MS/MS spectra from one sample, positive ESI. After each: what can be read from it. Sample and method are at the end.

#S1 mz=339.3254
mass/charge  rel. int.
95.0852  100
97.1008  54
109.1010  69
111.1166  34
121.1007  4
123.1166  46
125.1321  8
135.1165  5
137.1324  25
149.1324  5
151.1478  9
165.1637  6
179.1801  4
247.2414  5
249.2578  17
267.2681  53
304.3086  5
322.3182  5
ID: Likely formula C22H42O2 ([M+H]+, ion C22H43O2+). (p = 0.70). It comes off at 41.7 min.
Fragment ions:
- 95.0852 C7H11+
- 97.1008 C7H13+
- 109.1010 C8H13+
- 111.1166 C8H15+
- 121.1007 C9H13+
- 123.1166 C9H15+
- 125.1321 C9H17+
- 135.1165 C10H15+
- 137.1324 C10H17+
- 149.1324 C11H17+ loss of C11H26O2
- 151.1478 C11H19+ loss of C11H24O2
- 165.1637 C12H21+ loss of C10H22O2
- 249.2578 C18H33+ loss of C4H10O2
- 267.2681 C18H35O+ loss of C4H8O

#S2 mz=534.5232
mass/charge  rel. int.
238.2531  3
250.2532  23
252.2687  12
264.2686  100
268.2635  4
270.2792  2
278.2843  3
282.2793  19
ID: Head-group and chain ions give ceramide: Cer 18:1;O2/17:0, C35H69NO3, [M+H-H2O]+. Double-bond positions are not determined. It comes off at 58.0 min.
Fragment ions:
- 250.2532 C17H32N+
- 252.2687 C17H34N+
- 264.2686 C18H34N+
- 282.2793 C18H36NO+

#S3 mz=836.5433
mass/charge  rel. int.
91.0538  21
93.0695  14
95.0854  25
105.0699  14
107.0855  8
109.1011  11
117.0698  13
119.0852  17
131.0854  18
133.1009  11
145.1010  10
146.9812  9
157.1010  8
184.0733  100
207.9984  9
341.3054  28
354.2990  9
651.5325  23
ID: [M+H]+ of PS 40:6, C46H78NO10P. (p = 0.95). It comes off at 51.0 min.
Fragment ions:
- 91.0538 C7H7+
- 93.0695 C7H9+
- 95.0854 C7H11+
- 105.0699 C8H9+
- 107.0855 C8H11+
- 109.1011 C8H13+
- 117.0698 C9H9+
- 119.0852 C9H11+
- 131.0854 C10H11+
- 133.1009 C10H13+
- 145.1010 C11H13+
- 157.1010 C12H13+
- 184.0733 C5H15NO4P+
- 341.3054 C21H41O3+
- 354.2990 C21H40NO3+

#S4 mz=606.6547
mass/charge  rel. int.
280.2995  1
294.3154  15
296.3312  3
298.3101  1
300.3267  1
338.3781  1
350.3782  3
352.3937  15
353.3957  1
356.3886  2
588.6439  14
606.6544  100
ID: Tentative composition C41H84NO+. (p = 0.61). It comes off at 72.4 min.
Candidates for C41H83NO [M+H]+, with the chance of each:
- CCCCCCCCC=CCCCCCCCC[N+](C)([O-])CCCCCCCCCCCCCCCCCCCCCC (in silico) 0.19
- other 0.81
Fragment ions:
- 294.3154 C20H40N+
- 296.3312 C20H42N+
- 298.3101 C19H40NO+
- 338.3781 C23H48N+
- 350.3782 C24H48N+
- 352.3937 C24H50N+
- 356.3886 C23H50NO+
- 588.6439 C41H82N+ loss of H2O
- 606.6544 C41H84NO+ precursor

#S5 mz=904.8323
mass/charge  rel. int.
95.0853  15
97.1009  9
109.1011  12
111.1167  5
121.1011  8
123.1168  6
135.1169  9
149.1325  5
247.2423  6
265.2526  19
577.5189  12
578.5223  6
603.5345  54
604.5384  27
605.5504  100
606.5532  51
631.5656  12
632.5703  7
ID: [M+NH4]+ of TG 54:2, C57H106O6 (rule-based lipid annotation). It comes off at 72.2 min.
Fragment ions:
- 95.0853 C7H11+
- 97.1009 C7H13+
- 109.1011 C8H13+
- 111.1167 C8H15+
- 121.1011 C9H13+
- 123.1168 C9H15+
- 135.1169 C10H15+
- 149.1325 C11H17+
- 247.2423 C18H31+
- 265.2526 C18H33O+
- 577.5189 C37H69O4+
- 603.5345 C39H71O4+
- 605.5504 C39H73O4+
- 631.5656 C41H75O4+

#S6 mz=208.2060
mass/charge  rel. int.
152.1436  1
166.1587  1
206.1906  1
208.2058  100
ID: Ion formula C14H26N+; adduct and structure open. (p = 1.00). It comes off at 88.5 min.
Fragment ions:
- 152.1436 C10H18N+ loss of C4H8
- 166.1587 C11H20N+ loss of C3H6
- 208.2058 C14H26N+ precursor

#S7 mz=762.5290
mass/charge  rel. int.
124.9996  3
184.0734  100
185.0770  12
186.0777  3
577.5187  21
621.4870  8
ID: Likely formula C40H76NO10P ([M+H]+, ion C40H77NO10P+). Class: Glycerophospholipids. (p = 0.97). It comes off at 50.5 min.
Fragment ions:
- 184.0734 C5H15NO4P+
- 577.5187 C37H69O4+ loss of C3H8NO6P

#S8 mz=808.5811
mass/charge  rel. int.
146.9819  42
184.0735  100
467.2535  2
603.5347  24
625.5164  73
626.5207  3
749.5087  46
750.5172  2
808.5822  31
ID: C44H84NNaO8P+ fits the precursor and fragments; [M+Na]+ of C44H84NO8P. Structure not assigned. It comes off at 59.7 min.
Fragment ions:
- 146.9819 C2H5NaO4P+
- 603.5347 C39H71O4+
- 749.5087 C41H75NaO8P+ loss of C3H9N
- 808.5822 C44H84NNaO8P+ precursor

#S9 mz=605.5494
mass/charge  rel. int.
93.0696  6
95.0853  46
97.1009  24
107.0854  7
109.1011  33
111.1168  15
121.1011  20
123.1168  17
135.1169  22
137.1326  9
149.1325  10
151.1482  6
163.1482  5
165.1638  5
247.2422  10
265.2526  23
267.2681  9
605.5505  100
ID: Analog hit: DG 34:1 | [M+H-H2O]+ | delta +28.0313 | +C2H4. Ion formula C39H73O4+. Treat the relationship as a lead only. It comes off at 60.0 min.
Fragment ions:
- 93.0696 C7H9+
- 95.0853 C7H11+
- 97.1009 C7H13+
- 107.0854 C8H11+
- 109.1011 C8H13+
- 111.1168 C8H15+
- 121.1011 C9H13+
- 123.1168 C9H15+
- 135.1169 C10H15+
- 137.1326 C10H17+
- 149.1325 C11H17+
- 151.1482 C11H19+
- 163.1482 C12H19+
- 165.1638 C12H21+
- 247.2422 C18H31+
- 265.2526 C18H33O+
- 267.2681 C18H35O+
- 605.5505 C39H73O4+ precursor

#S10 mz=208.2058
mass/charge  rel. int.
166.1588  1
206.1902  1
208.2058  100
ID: Ion formula C14H26N+; adduct and structure open. (p = 1.00). It comes off at 76.0 min.
Fragment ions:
- 166.1588 C11H20N+ loss of C3H6
- 208.2058 C14H26N+ precursor

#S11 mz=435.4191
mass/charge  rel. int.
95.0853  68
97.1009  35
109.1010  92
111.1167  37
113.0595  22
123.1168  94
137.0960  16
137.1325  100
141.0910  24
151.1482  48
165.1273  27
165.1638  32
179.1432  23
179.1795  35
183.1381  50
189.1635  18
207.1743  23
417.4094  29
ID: Ion formula C29H55O2+; adduct and structure open. (p = 0.93). It comes off at 53.1 min.
Fragment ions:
- 95.0853 C7H11+
- 97.1009 C7H13+
- 109.1010 C8H13+
- 111.1167 C8H15+
- 113.0595 C6H9O2+
- 123.1168 C9H15+
- 137.0960 C9H13O+
- 137.1325 C10H17+
- 141.0910 C8H13O2+
- 151.1482 C11H19+
- 165.1273 C11H17O+
- 165.1638 C12H21+
- 179.1432 C12H19O+
- 179.1795 C13H23+
- 183.1381 C11H19O2+
- 189.1635 C14H21+
- 207.1743 C14H23O+
- 417.4094 C29H53O+ loss of H2O

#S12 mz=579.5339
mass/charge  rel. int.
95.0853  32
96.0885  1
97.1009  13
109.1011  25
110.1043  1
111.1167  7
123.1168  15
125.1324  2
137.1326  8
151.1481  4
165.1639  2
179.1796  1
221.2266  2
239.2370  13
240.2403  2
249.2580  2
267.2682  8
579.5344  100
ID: Ion formula C37H71O4+; adduct and structure open. Class: Glycerolipids. (p = 1.00). It comes off at 63.8 min.
Fragment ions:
- 95.0853 C7H11+
- 97.1009 C7H13+
- 109.1011 C8H13+
- 111.1167 C8H15+
- 123.1168 C9H15+
- 125.1324 C9H17+
- 137.1326 C10H17+
- 151.1481 C11H19+
- 165.1639 C12H21+
- 221.2266 C16H29+
- 239.2370 C16H31O+
- 249.2580 C18H33+
- 267.2682 C18H35O+
- 579.5344 C37H71O4+ precursor

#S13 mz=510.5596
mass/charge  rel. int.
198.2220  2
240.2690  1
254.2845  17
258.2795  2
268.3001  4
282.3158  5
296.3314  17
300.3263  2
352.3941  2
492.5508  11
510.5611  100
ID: Likely formula C34H71NO ([M+H]+, ion C34H72NO+). Class: Organonitrogen compounds. (p = 0.96). It comes off at 66.6 min.
Fragment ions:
- 198.2220 C13H28N+
- 254.2845 C17H36N+
- 258.2795 C16H36NO+
- 268.3001 C18H38N+
- 282.3158 C19H40N+
- 296.3314 C20H42N+
- 300.3263 C19H42NO+
- 352.3941 C24H50N+ loss of C10H22O
- 492.5508 C34H70N+ loss of H2O
- 510.5611 C34H72NO+ precursor

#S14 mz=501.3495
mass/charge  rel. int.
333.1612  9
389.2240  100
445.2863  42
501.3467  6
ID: Likely formula C31H49O3P ([M+H]+, ion C31H50O3P+). Class: Benzene and substituted derivatives. (p = 0.97). It comes off at 45.5 min.
Fragment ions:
- 333.1612 C19H26O3P+ loss of C12H24
- 389.2240 C23H34O3P+ loss of C8H16
- 445.2863 C27H42O3P+ loss of C4H8
- 501.3467 C31H50O3P+ precursor

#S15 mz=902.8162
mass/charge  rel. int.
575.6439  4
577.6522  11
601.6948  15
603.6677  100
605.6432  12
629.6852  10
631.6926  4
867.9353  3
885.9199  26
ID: Ion formula C57H108NO6+; adduct and structure open. Class: Glycerolipids. (p = 0.96). It comes off at 71.6 min.

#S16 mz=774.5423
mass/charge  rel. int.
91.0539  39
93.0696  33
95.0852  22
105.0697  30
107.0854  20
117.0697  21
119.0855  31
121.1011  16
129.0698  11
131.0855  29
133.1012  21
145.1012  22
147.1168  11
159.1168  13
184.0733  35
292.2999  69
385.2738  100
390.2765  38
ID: Ion formula C45H77NO7P+; adduct and structure open. (p = 1.00). It comes off at 56.0 min.
Fragment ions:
- 91.0539 C7H7+
- 93.0696 C7H9+
- 95.0852 C7H11+
- 105.0697 C8H9+
- 107.0854 C8H11+
- 117.0697 C9H9+
- 119.0855 C9H11+
- 121.1011 C9H13+
- 129.0698 C10H9+
- 131.0855 C10H11+
- 133.1012 C10H13+
- 145.1012 C11H13+
- 147.1168 C11H15+
- 159.1168 C12H15+
- 184.0733 C5H15NO4P+
- 292.2999 C20H38N+
- 385.2738 C25H37O3+
- 390.2765 C20H41NO4P+

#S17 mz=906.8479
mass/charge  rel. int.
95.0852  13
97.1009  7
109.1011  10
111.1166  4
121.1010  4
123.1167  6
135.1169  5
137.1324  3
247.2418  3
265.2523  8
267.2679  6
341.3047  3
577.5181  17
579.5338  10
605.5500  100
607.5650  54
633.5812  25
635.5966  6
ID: triacylglycerol; TG 54:1; C57H108O6; [M+NH4]+. It comes off at 72.9 min.
Fragment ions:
- 95.0852 C7H11+
- 97.1009 C7H13+
- 109.1011 C8H13+
- 111.1166 C8H15+
- 123.1167 C9H15+
- 135.1169 C10H15+
- 265.2523 C18H33O+
- 267.2679 C18H35O+
- 577.5181 C37H69O4+
- 579.5338 C37H71O4+
- 605.5500 C39H73O4+
- 607.5650 C39H75O4+
- 633.5812 C41H77O4+
- 635.5966 C41H79O4+

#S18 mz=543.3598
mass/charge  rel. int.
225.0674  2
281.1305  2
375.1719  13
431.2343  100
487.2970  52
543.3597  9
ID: Likely formula C33H51O4P ([M+H]+, ion C33H52O4P+). (p = 0.91). It comes off at 39.0 min.
Fragment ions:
- 375.1719 C21H28O4P+ loss of C12H24
- 431.2343 C25H36O4P+ loss of C8H16
- 487.2970 C29H44O4P+ loss of C4H8
- 543.3597 C33H52O4P+ precursor

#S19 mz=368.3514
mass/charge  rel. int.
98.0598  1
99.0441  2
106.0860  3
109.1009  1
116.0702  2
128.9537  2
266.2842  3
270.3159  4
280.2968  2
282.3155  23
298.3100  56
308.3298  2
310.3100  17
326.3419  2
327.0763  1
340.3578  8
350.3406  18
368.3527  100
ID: Ion formula C23H46NO2+; adduct and structure open. (p = 0.99). It comes off at 34.6 min.
Fragment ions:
- 106.0860 C4H12NO2+
- 266.2842 C18H36N+ loss of C5H10O2
- 270.3159 C18H40N+ loss of C5H6O2
- 282.3155 C19H40N+ loss of C4H6O2
- 298.3100 C19H40NO+ loss of C4H6O
- 310.3100 C20H40NO+ loss of C3H6O
- 340.3578 C22H46NO+ loss of CO
- 350.3406 C23H44NO+ loss of H2O
- 368.3527 C23H46NO2+ precursor

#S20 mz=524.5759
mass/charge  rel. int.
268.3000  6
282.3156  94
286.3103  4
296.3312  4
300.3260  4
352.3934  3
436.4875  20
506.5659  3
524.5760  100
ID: Likely formula C35H74NO ([M]+, ion C35H74NO+). (p = 0.76). It comes off at 72.2 min.
Fragment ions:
- 268.3000 C18H38N+
- 282.3156 C19H40N+
- 296.3312 C20H42N+
- 300.3260 C19H42NO+
- 436.4875 C30H62N+ loss of C5H12O
- 524.5760 C35H74NO+ precursor

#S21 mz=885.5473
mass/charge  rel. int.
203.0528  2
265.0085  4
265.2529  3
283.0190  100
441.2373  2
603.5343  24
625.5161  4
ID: Likely formula C45H83O13P ([M+Na]+, ion C45H83NaO13P+). Class: Glycerophospholipids. (p = 0.94). It comes off at 50.0 min.
Fragment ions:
- 283.0190 C6H13NaO9P+
- 603.5343 C39H71O4+

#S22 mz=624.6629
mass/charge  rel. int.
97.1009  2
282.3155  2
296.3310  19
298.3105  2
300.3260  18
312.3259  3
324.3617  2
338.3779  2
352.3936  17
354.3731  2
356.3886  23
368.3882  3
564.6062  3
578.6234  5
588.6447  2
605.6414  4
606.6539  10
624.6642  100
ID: Formula only (level 4): C41H85NO2, [M+H]+. It comes off at 67.3 min.
Fragment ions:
- 97.1009 C7H13+
- 282.3155 C19H40N+
- 296.3310 C20H42N+
- 298.3105 C19H40NO+
- 300.3260 C19H42NO+
- 312.3259 C20H42NO+
- 324.3617 C22H46N+
- 338.3779 C23H48N+
- 352.3936 C24H50N+
- 354.3731 C23H48NO+
- 356.3886 C23H50NO+
- 368.3882 C24H50NO+
- 564.6062 C38H78NO+ loss of C3H8O
- 578.6234 C39H80NO+ loss of C2H6O
- 588.6447 C41H82N+ loss of 2 H2O
- 606.6539 C41H84NO+ loss of H2O
- 624.6642 C41H86NO2+ precursor

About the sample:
Source: Homo sapiens
Mass spectrometer: LTQ Orbitrap Velos
Preparation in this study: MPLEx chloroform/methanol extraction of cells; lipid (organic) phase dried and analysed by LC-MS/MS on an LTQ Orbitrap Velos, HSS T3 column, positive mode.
Method: lipidomics LC-MS/MS, positive mode, HSS T3, LTQ Orbitrap Velos
Treatment: mock infection (no virus)
Time: 0 h
Material: primary lung fibroblasts
Title: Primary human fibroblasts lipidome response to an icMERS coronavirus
